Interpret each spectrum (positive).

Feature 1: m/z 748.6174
{184.073, 21} [C5H15NO4P+] {311.294, 1} [C20H39O2+] {607.565, 14} [C39H75O4+] {746.188, 1} {748.616, 100} [C42H87NO7P+ (precursor)]
Identity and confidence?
ether phosphatidylcholine; PC O-34:0; C42H86NO7P; [M+H]+. Elutes at 473 s.

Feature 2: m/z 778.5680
{361.274, 5} [C23H37O3+] {387.289, 36} [C25H39O3+] {392.292, 14} [C20H43NO4P+] {418.308, 4} {510.298, 2} [C27H45NO6P+] {579.530, 1} {637.551, 17} {720.582, 4} {778.569, 100} [C45H81NO7P+ (precursor)]
Which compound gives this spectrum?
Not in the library, but it fragments like PE O-38:6 offset by +28.0313 = +C2H4. 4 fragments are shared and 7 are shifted. Likely C45H80NO7P, observed as [M+H]+. The formula is firmer than the structure. Elutes at 448 s.

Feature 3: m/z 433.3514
{195.037, 5} {231.150, 7} {341.309, 31} {375.205, 8} {415.341, 100} [C24H47O5+ (H2O lost)] {416.260, 10} {433.354, 16} [C24H49O6+ (precursor)]
What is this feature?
The ion is C24H49O6+. Another ion of the same compound would help confirm this. Confidence 0.90. Elutes at 205 s.

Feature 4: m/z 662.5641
{161.136, 5} {203.180, 9} [C15H23+] {269.226, 12} [C20H29+] {287.237, 24} [C20H31O+] {341.306, 83} [C21H41O3+] {627.535, 71} [C41H71O4+ (H2O + NH3 lost)] {645.516, 5} {645.542, 44} [C41H73O5+ (NH3 lost)] {645.571, 5} {662.571, 100} [C41H76NO5+ (precursor)]
Annotation?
Ion formula probably C41H76NO5+. Elutes at 492 s.

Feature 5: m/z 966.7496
{201.164, 1} [C15H21+] {337.272, 4} [C21H37O3+] {621.484, 24} [C41H65O4+] {645.486, 1} [C43H65O4+] {647.498, 22} {669.483, 5} {949.717, 6} {966.745, 100} [C63H100NO6+ (precursor)]
Annotation?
Formula only (level 4): ion C63H100NO6+; adduct uncertain. Elutes at 584 s.

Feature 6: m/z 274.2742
{95.085, 3} [C7H11+] {119.091, 1} {123.113, 3} {257.158, 7} {257.181, 6} {257.248, 17} [C16H33O2+ (NH3 lost)] {274.273, 100} [C16H36NO2+ (precursor)]
What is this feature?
The ion is C16H36NO2+. Confidence 0.96. Elutes at 140 s.

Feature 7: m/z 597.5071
{147.120, 25} {219.173, 69} {281.249, 58} [C18H33O2+] {299.254, 23} {317.275, 28} {525.464, 23} [C36H61O2+ (H8O4 lost)] {544.473, 26} {562.496, 100} [C36H66O4+•] {579.498, 26} [C36H67O5+ (H2O lost)] {580.507, 27}
Identity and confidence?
The ion is C36H69O6+. Confidence 0.91. Elutes at 200 s.

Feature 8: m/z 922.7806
{313.256, 7} {339.289, 14} [C21H39O3+] {575.500, 36} {601.515, 64} {603.530, 65} {623.500, 55} {625.515, 44} {649.515, 30} {905.752, 54} {922.776, 100}
Identity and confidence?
Precursor ion composition C59H104NO6+; no structure assigned. Elutes at 614 s.

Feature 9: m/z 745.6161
{184.073, 37} [C5H15NO4P+] {603.530, 8} {604.535, 100}
Identity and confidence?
Ion C42H86N2O6P+, likely [M+H]+ of C42H85N2O6P; structure open. Confidence 0.95. Elutes at 422 s.

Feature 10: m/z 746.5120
{184.074, 95} [C5H15NO4P+] {185.077, 25} {186.079, 11} {310.311, 5} [C20H40NO+] {359.257, 100} [C23H35O3+] {361.273, 6} [C23H37O3+] {388.260, 60} [C20H39NO4P+] {482.264, 8} [C25H41NO6P+] {605.490, 47} {744.133, 6}
Best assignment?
The ion is C43H73NO7P+. Likely class: Glycerophospholipids. Confidence 1.00. Elutes at 363 s.

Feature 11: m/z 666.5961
{311.295, 5} [C20H39O2+] {339.289, 31} [C21H39O3+] {367.320, 27} [C23H43O3+] {369.350, 14} {631.565, 100} [C41H75O4+ (H2O + NH3 lost)] {648.627, 11} {649.574, 8} [C41H77O5+ (NH3 lost)]
What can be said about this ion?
Ion C41H80NO5+, likely [M+NH4]+ of C41H76O5; structure open. Confidence 0.99. Elutes at 517 s.

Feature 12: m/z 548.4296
{165.091, 19} [C10H13O2+] {265.107, 38} [C14H17O5+] {431.389, 20} [C29H51O2+] {513.392, 7} [C33H53O4+ (H2O + NH3 lost)] {531.403, 100} [C33H55O5+ (NH3 lost)] {548.428, 24} [C33H58NO5+ (precursor)]
Identity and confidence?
[M+NH4]+ of C33H54O5: vitamin e succinate, Cc1c(C)c2c(c(C)c1OC(=O)CCC(=O)O)CCC(C)(CCCC(C)CCCC(C)CCCC(C)C)O2, or an isomer much like it. Confidence 0.91. Elutes at 275 s.
Chance of each structure for C33H54O5 [M+NH4]+: vitamin e succinate, Cc1c(C)c2c(c(C)c1OC(=O)CCC(=O)O)CCC(C)(CCCC(C)CCCC(C)CCCC(C)C)O2 0.91 | not listed 0.09

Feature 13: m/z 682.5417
{293.227, 6} [C22H29+] {311.234, 9} {337.272, 92} [C21H37O3+] {385.270, 15} {647.500, 26} [C43H67O4+ (H2O + NH3 lost)] {665.509, 29} {682.539, 100} [C43H72NO5+ (precursor)]
What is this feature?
Ion formula probably C43H72NO5+. Elutes at 433 s.

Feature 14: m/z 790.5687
{184.074, 43} [C5H15NO4P+] {369.350, 43} [C27H45+] {404.387, 15} [C27H50NO+] {756.549, 6} {757.555, 5} {780.551, 60} {781.553, 60} {782.563, 72} {783.569, 55} {790.567, 100} [C46H81NO7P+ (precursor)]
Annotation?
[M+H]+ of PC O-38:7, C46H80NO7P (rule-based lipid annotation). Elutes at 364 s.

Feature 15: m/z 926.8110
{599.500, 14} [C39H67O4+] {601.516, 21} [C39H69O4+] {603.531, 39} {625.515, 13} {627.530, 62} {629.547, 39} {631.561, 6} {891.773, 6} {909.783, 40} {926.806, 100}
Annotation?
Level 4: C59H108NO6+. Elutes at 632 s.

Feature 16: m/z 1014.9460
{601.519, 12} [C39H69O4+] {603.531, 6} {629.548, 4} [C41H73O4+] {687.632, 1} [C45H83O4+] {689.640, 1} {713.636, 2} {715.657, 23} [C47H87O4+] {717.669, 13} [C46H87NO4+•] {997.899, 3} {1014.934, 100} [C65H124NO6+ (precursor)]
Which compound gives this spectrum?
The ion is C65H124NO6+. Likely class: Glycerolipids. Confidence 0.99. Elutes at 699 s.

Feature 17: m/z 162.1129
{57.036, 2} {58.068, 3} {59.076, 2} {60.083, 11} {85.029, 9} [C4H5O2+ (C3H11NO lost)] {102.092, 9} [C5H12NO+ (C2H4O2 lost)] {103.040, 18} [C4H7O3+ (C3H9N lost)] {162.112, 100} [C7H16NO3+ (precursor)]
Best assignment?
The ion is C7H16NO3+. Confidence 1.00. Elutes at 23 s.

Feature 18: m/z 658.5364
{267.214, 9} {285.223, 15} [C20H29O+] {337.275, 10} [C21H37O3+] {339.290, 100} [C21H39O3+] {359.258, 16} [C23H35O3+] {605.548, 16} {623.498, 44} {623.546, 7} {641.507, 50} {658.534, 94} [C41H72NO5+ (precursor)]
What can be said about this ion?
The ion is best explained as C41H72NO5+. Elutes at 445 s.

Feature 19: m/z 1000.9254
{575.516, 2} {577.513, 2} {601.516, 11} [C39H69O4+] {603.532, 7} [C39H71O4+] {701.636, 18} [C45H83NO4+•] {703.653, 11} [C45H85NO4+•] {727.660, 2} [C48H87O4+] {806.539, 2} {983.885, 2} {1000.922, 100} [C64H122NO6+ (precursor)]
What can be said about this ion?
The ion is C64H122NO6+. Likely class: Glycerolipids. Confidence 0.96. Elutes at 696 s.

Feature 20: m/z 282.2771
{69.072, 9} {83.087, 5} [C6H11+] {95.088, 6} {97.101, 6} [C7H13+] {135.120, 8} {180.980, 8} {195.035, 5} {247.243, 14} [C18H31+ (H2O + NH3 lost)] {265.254, 24} [C18H33O+ (NH3 lost)] {282.278, 100} [C18H36NO+ (precursor)]
What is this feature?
The ion is C18H36NO+. Confidence 0.99. Elutes at 171 s.

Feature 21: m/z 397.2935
{121.065, 12} [C8H9O+] {135.079, 13} {149.028, 9} {150.029, 5} {165.088, 11} {207.103, 5} [C12H15O3+] {247.204, 5} [C17H27O+] {263.128, 9} {271.154, 47} [C14H23O5+] {397.295, 100} [C23H41O5+ (precursor)]
Identity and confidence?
The ion is C23H41O5+. Another ion of the same compound would help confirm this. Confidence 0.97. Elutes at 100 s.

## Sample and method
Organism or sample type: Homo sapiens
Method: positive mode QTOF
Clinical group: healthy control
Material: fasted plasma
Data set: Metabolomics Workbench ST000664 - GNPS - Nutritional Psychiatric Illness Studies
